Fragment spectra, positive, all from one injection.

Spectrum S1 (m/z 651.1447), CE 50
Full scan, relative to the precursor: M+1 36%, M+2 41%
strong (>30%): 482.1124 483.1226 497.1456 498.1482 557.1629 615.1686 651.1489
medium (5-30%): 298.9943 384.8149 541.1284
No confident match or formula. Observed at 4.0 min.

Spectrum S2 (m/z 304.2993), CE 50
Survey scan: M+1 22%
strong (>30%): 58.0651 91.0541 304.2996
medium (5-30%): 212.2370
Main product ions: 212.2370 C14H30N+, 91.0541 C7H7+, 58.0651 C3H8N+. Ion formula C21H38N+; adduct and structure open. Observed at 4.1 min.

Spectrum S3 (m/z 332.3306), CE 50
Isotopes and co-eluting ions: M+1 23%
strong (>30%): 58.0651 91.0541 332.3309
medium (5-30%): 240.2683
Peaks explained: 240.2683 C16H34N+, 91.0541 C7H7+, 58.0651 C3H8N+. [M]+ of C23H42N: Benzyl-dimethyl-tetradecylammonium, CCCCCCCCCCCCCC[N+](C)(C)Cc1ccccc1, or an isomer much like it. Likely class: Benzene and substituted derivatives. Observed at 4.1 min.
Ranked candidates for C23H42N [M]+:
  Benzyl-dimethyl-tetradecylammonium, CCCCCCCCCCCCCC[N+](C)(C)Cc1ccccc1 0.97
  other 0.03

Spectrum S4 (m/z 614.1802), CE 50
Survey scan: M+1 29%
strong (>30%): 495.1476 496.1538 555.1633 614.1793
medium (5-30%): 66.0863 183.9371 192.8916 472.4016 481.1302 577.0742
No confident match or formula. Observed at 4.1 min.

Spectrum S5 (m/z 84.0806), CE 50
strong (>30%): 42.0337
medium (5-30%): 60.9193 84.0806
Ion formula C5H10N+; adduct and structure open. May be an in-source fragment. Observed at 4.0 min.

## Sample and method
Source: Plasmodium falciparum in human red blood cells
MS platform: Thermo Orbitrap Exploris 240
Time: 8 h
Dose: 41 µM
Material: red blood cells
Health: infected
Strain: PfD7-GFP
Run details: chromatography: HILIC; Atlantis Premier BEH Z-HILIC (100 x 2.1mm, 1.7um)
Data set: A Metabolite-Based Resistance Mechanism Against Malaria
